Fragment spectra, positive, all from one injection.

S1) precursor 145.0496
145.050 (13, C6H9O4+ precursor), 127.039 (19, C6H7O3+), 109.065 (4), 99.044 (100, C5H7O2+), 85.048 (21), 85.029 (9, C4H5O2+), 84.045 (11), 81.070 (4), 81.034 (13, C5H5O+), 71.050 (31, C4H7O+)
Result: Composition C6H9O4+; not identified further. (p = 1.00). Retention 341 s.

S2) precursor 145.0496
145.050 (14, C6H9O4+ precursor), 127.039 (23, C6H7O3+), 117.074 (4), 109.065 (7), 99.044 (100, C5H7O2+), 85.048 (71), 85.029 (10, C4H5O2+), 84.045 (38), 81.070 (8), 81.034 (10, C5H5O+), 71.050 (26, C4H7O+)
Result: Composition C6H9O4+; not identified further. (p = 1.00). Retention 269 s.

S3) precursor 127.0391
127.039 (28, C6H7O3+ precursor), 109.029 (48, C6H5O2+), 99.044 (39, C5H7O2+), 83.013 (21, C4H3O2+), 81.034 (100, C5H5O+), 71.050 (96, C4H7O+)
Result: Composition C6H7O3+; not identified further. (p = 1.00). Retention 318 s.

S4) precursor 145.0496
145.050 (16, C6H9O4+ precursor), 127.039 (19, C6H7O3+), 117.069 (3), 115.055 (3), 109.065 (3), 99.044 (100, C5H7O2+), 85.048 (27), 85.029 (8, C4H5O2+), 84.045 (14), 81.034 (14, C5H5O+), 71.050 (28, C4H7O+)
Result: Composition C6H9O4+; not identified further. (p = 1.00). Retention 317 s.

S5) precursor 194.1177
194.118 (100, C11H16NO2+ precursor), 144.029 (8), 138.055 (3), 137.024 (4), 135.044 (96, C8H7O2+), 134.060 (3), 112.048 (4), 107.050 (17, C7H7O+), 98.061 (4, C5H8NO+)
Result: Composition C11H16NO2+; not identified further. (p = 0.99). Retention 278 s.

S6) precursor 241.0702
241.068 (24, C11H13O6+ precursor), 223.060 (63, C11H11O5+), 195.065 (100, C10H11O4+), 193.050 (9, C10H9O4+), 181.049 (17, C9H9O4+), 177.055 (12, C10H9O3+), 167.070 (20, C9H11O3+), 163.039 (8, C9H7O3+), 153.055 (17, C8H9O3+), 139.039 (9, C7H7O3+), 135.044 (8, C8H7O2+), 127.039 (28, C6H7O3+), 123.044 (15, C7H7O2+), 101.024 (20, C4H5O3+)
Result: Ion C11H13O6+, likely [M+H]+ of C11H12O6; structure open. (p = 0.97). Retention 326 s.

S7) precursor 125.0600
125.060 (70, C7H9O2+ precursor), 107.050 (52, C7H7O+), 97.065 (76, C6H9O+), 97.029 (100, C5H5O2+), 96.069 (26), 95.061 (12), 95.050 (26, C6H7O+), 83.050 (8, C5H7O+), 83.013 (22, C4H3O2+), 81.070 (16, C6H9+), 80.050 (6), 79.055 (95, C6H7+), 79.018 (63, C5H3O+), 71.013 (9, C3H3O2+)
Result: Composition C7H9O2+; not identified further. (p = 1.00). Retention 321 s.

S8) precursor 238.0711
238.071 (76, C11H12NO5+ precursor), 192.066 (100, C10H10NO3+), 182.081 (40, C9H12NO3+), 174.077 (9), 164.071 (47, C9H10NO2+), 147.064 (20), 146.060 (9, C9H8NO+), 142.050 (9, C6H8NO3+), 137.023 (11, C7H5O3+), 136.076 (48, C8H10NO+), 119.016 (11), 108.081 (12, C7H10N+), 106.066 (14, C7H8N+), 84.045 (15, C4H6NO+)
Result: Composition C11H12NO5+; not identified further. (p = 0.99). Retention 332 s.

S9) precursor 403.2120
403.212 (58, C23H31O6+ precursor), 297.148 (27, C19H21O3+), 285.148 (25, C18H21O3+), 193.086 (17, C11H13O3+), 191.070 (17, C11H11O3+), 167.070 (25, C9H11O3+), 151.075 (19, C9H11O2+), 143.086 (40, C11H11+), 139.039 (100, C7H7O3+), 109.065 (19, C7H9O+), 105.070 (17, C8H9+), 89.060 (30), 83.050 (67, C5H7O+), 71.050 (18, C4H7O+)
Result: Level 2: Citreoviridin | C23H30O6 | [M+H]+ | COc1cc(=O)oc(C=CC=CC=CC(C)=CC2(C)OC(C)C(C)(O)C2O)c1C Alternative with the same formula: Citreoviridin 1b (COc1cc(C=CC=CC=CC(C)=CC2(C)OC(C)C(C)(O)C2O)oc(=O)c1C). Belongs to Organoheterocyclic compounds > Pyrans. Retention 341 s.

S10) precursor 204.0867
162.076 (4, C6H12NO4+), 162.058 (3), 144.066 (100, C6H10NO3+), 140.071 (9, C7H10NO2+), 130.050 (14, C5H8NO3+), 130.032 (6), 126.055 (3, C6H8NO2+), 116.071 (8, C5H10NO2+), 114.055 (8), 102.055 (20, C4H8NO2+), 88.040 (4, C3H6NO2+), 86.061 (4, C4H8NO+), 85.011 (5), 84.045 (79, C4H6NO+)
Result: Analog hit: N-acetyl-dl-glutamic acid | CC(=O)NC(CCC(=O)O)C(=O)O | [M+H]+ | delta +14.0157 | +CH2. Ion C8H14NO5+, neutral C8H13NO5. The link is tentative. Retention 287 s.

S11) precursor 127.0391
127.039 (51, C6H7O3+ precursor), 112.016 (3), 109.065 (8), 109.029 (100, C6H5O2+), 99.044 (8, C5H7O2+), 91.055 (5), 85.051 (3), 81.070 (22), 81.034 (58, C5H5O+), 79.055 (8), 71.050 (8, C4H7O+)
Result: Composition C6H7O3+; not identified further. (p = 1.00). Retention 269 s.

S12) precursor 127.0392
127.039 (35, C6H7O3+ precursor), 110.024 (3), 109.065 (3), 109.029 (55, C6H5O2+), 99.045 (39, C5H7O2+), 99.008 (3), 85.065 (5), 83.013 (22, C4H3O2+), 81.070 (4), 81.034 (100, C5H5O+), 71.050 (92, C4H7O+)
Result: Composition C6H7O3+; not identified further. (p = 1.00). Retention 342 s.

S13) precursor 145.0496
145.050 (16, C6H9O4+ precursor), 127.039 (19, C6H7O3+), 109.065 (6), 99.045 (100, C5H7O2+), 95.013 (4), 85.048 (30), 85.029 (81, C4H5O2+), 84.045 (15), 81.070 (6), 81.034 (9, C5H5O+), 71.050 (25, C4H7O+)
Result: Composition C6H9O4+; not identified further. (p = 1.00). Retention 293 s.

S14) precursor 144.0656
144.065 (11, C6H10NO3+ precursor), 116.071 (4, C5H10NO2+), 98.060 (13, C5H8NO+), 84.045 (100, C4H6NO+), 70.066 (5, C4H8N+)
Result: Composition C6H10NO3+; not identified further. (p = 0.99). Retention 327 s.

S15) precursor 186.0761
186.076 (9, C8H12NO4+ precursor), 154.050 (10, C7H8NO3+), 144.066 (3), 140.071 (100, C7H10NO2+), 130.050 (4, C5H8NO3+), 126.055 (8, C6H8NO2+), 114.055 (6, C5H8NO2+), 112.076 (54, C6H10NO+), 112.022 (3), 86.061 (13, C4H8NO+), 85.029 (4, C4H5O2+), 84.045 (8, C4H6NO+)
Result: Composition C8H12NO4+; not identified further. (p = 1.00). Retention 307 s.

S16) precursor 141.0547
125.060 (22), 125.024 (100, C6H5O3+), 111.044 (10, C6H7O2+), 107.050 (15), 101.896 (14), 98.061 (9), 97.076 (22), 97.065 (41, C6H9O+), 97.029 (63, C5H5O2+), 97.011 (45), 83.050 (20, C5H7O+), 83.013 (39, C4H3O2+), 79.055 (21, C6H7+), 79.018 (12, C5H3O+)
Result: Composition C7H9O3+; not identified further. (p = 0.98). Retention 268 s.

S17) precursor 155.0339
155.034 (15, C7H7O4+ precursor), 137.023 (5, C7H5O3+), 127.039 (12, C6H7O3+), 109.029 (46, C6H5O2+), 99.045 (44, C5H7O2+), 83.013 (9, C4H3O2+), 81.034 (100, C5H5O+), 71.050 (84, C4H7O+)
Result: Level 2: patulin | C7H6O4 | [M+H]+ | O=C1C=C2C(=CCOC2O)O1. Compound class: Pyrans. Retention 327 s.

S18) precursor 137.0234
137.023 (19, C7H5O3+ precursor), 127.039 (8), 109.029 (27, C6H5O2+), 81.034 (100, C5H5O+)
Result: Composition C7H5O3+; not identified further. (p = 1.00). Retention 322 s.

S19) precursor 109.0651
109.065 (68, C7H9O+ precursor), 107.049 (10), 95.050 (4, C6H7O+), 94.042 (16, C6H6O+•), 91.055 (14, C7H7+), 81.070 (67, C6H9+), 81.034 (100, C5H5O+), 79.055 (64, C6H7+)
Result: Composition C7H9O+; not identified further. (p = 1.00). Retention 298 s.

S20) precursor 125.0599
125.060 (87, C7H9O2+ precursor), 110.036 (10, C6H6O2+•), 107.049 (72, C7H7O+), 97.065 (60, C6H9O+), 97.029 (72, C5H5O2+), 95.050 (32, C6H7O+), 83.050 (4), 83.013 (6, C4H3O2+), 81.070 (4, C6H9+), 79.055 (100, C6H7+), 79.018 (36, C5H3O+), 77.039 (6, C6H5+)
Result: Composition C7H9O2+; not identified further. (p = 1.00). Retention 297 s.

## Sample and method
Organism listed for the study: Streptomyces
Mass spectrometer: Q Exactive
Run details: extract: methanol; genotype: wild type
Project: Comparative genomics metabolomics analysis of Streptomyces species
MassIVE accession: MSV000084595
